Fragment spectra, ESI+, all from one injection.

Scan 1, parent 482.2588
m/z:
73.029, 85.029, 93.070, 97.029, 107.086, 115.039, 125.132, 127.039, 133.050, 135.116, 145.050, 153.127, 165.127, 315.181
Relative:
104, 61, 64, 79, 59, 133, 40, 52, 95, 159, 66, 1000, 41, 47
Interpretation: C21H40NO11+; most likely C21H36O11 as [M+NH4]+. No structure assigned. (p = 0.95). Eluted at 4.3 min.
Annotated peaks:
- 315.181 C16H27O6+
- 165.127 C11H17O+
- 153.127 C10H17O+
- 145.050 C6H9O4+
- 135.116 C10H15+
- 133.050 C5H9O4+
- 127.039 C6H7O3+
- 125.132 C9H17+
- 115.039 C5H7O3+
- 107.086 C8H11+
- 97.029 C5H5O2+
- 93.070 C7H9+
- 73.029 C3H5O2+

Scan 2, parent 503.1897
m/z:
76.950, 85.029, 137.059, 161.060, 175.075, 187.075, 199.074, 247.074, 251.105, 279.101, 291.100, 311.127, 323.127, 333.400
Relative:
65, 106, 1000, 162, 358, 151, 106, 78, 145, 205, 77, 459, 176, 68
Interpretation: Composition C26H31O10+; not identified further. (p = 1.00). Eluted at 4.4 min.
Annotated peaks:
- 323.127 C20H19O4+
- 311.127 C19H19O4+
- 279.101 C18H15O3+
- 247.074 C17H11O2+
- 187.075 C12H11O2+
- 175.075 C11H11O2+
- 161.060 C10H9O2+
- 137.059 C8H9O2+
- 85.029 C4H5O2+

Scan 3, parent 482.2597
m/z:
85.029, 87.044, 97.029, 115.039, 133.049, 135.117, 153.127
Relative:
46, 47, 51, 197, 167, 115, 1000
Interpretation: C21H40NO11+; most likely C21H36O11 as [M+NH4]+. No structure assigned. (p = 0.97). Eluted at 4.5 min.
Candidates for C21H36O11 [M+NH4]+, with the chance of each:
- C=CC1(C)CCC(C(C)(C)OC2OC(COC3OCC(O)(CO)C3O)C(O)C(O)C2O)O1: 13%
- CC1(C)C2CCC(O)(COC3OC(COC4OCC(O)(CO)C4O)C(O)C(O)C3O)C1C2: 4%
- CC1(C)OC2(C)CCC1CC2OC1OC(COC2OCC(O)(CO)C2O)C(O)C(O)C1O: 4%
- Linalool oxide D 3-[apiosyl-(1->6)-glucoside], C=CC1(C)CCC(OC2OC(COC3OCC(O)(CO)C3O)C(O)C(O)C2O)C(C)(C)O1: 4%
- other: 75%
Annotated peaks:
- 153.127 C10H17O+
- 135.117 C10H15+
- 133.049 C5H9O4+
- 115.039 C5H7O3+
- 97.029 C5H5O2+
- 87.044 C4H7O2+
- 85.029 C4H5O2+

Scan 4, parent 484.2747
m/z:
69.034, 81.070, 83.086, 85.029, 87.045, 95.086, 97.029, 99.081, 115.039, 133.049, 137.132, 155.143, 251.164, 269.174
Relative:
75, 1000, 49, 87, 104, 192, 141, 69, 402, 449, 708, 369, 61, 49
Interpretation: C21H42NO11+; most likely C21H38O11 as [M+NH4]+. No structure assigned. (p = 0.95). Eluted at 4.4 min.
Annotated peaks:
- 251.164 C15H23O3+
- 155.143 C10H19O+
- 137.132 C10H17+
- 133.049 C5H9O4+
- 115.039 C5H7O3+
- 99.081 C6H11O+
- 97.029 C5H5O2+
- 95.086 C7H11+
- 87.045 C4H7O2+
- 85.029 C4H5O2+
- 83.086 C6H11+
- 81.070 C6H9+
- 69.034 C4H5O+

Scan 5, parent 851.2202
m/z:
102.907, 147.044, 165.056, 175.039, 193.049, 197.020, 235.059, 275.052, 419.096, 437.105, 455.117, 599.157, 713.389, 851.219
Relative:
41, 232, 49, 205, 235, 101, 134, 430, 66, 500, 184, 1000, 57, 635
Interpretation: Composition C36H44NaO22+; not identified further. Class: Organooxygen compounds. (p = 0.96). Eluted at 4.4 min.
Annotated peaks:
- 851.219 C36H44NaO22+ (precursor)
- 599.157 C24H32NaO16+
- 437.105 C18H22NaO11+
- 419.096 C20H19O10+
- 275.052 C12H12NaO6+
- 235.059 C12H11O5+
- 197.020 C10H6NaO3+
- 193.049 C10H9O4+
- 175.039 C10H7O3+
- 147.044 C9H7O2+

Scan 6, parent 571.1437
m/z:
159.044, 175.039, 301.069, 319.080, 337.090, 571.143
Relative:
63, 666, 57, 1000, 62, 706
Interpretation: Ion formula probably C28H27O13+. (p = 0.66). Eluted at 4.3 min.
Annotated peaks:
- 571.143 C28H27O13+ (precursor)
- 337.090 C16H17O8+
- 319.080 C16H15O7+
- 301.069 C16H13O6+
- 175.039 C10H7O3+
- 159.044 C10H7O2+

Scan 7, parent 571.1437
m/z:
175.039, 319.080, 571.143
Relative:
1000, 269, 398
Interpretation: Ion formula probably C28H27O13+. (p = 0.66). Eluted at 4.4 min.
Annotated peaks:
- 571.143 C28H27O13+ (precursor)
- 319.080 C16H15O7+
- 175.039 C10H7O3+

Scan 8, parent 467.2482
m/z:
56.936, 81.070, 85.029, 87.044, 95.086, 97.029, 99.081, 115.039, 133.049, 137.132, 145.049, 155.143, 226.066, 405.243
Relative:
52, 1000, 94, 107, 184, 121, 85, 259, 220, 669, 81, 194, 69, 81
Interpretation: Composition C21H39O11+; not identified further. (p = 1.00). Eluted at 4.4 min.
Annotated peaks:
- 155.143 C10H19O+
- 145.049 C6H9O4+
- 137.132 C10H17+
- 133.049 C5H9O4+
- 115.039 C5H7O3+
- 99.081 C6H11O+
- 97.029 C5H5O2+
- 95.086 C7H11+
- 87.044 C4H7O2+
- 85.029 C4H5O2+
- 81.070 C6H9+

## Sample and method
Sample origin: Pentas
Mass spectrometer: Orbitrap Fusion
Sample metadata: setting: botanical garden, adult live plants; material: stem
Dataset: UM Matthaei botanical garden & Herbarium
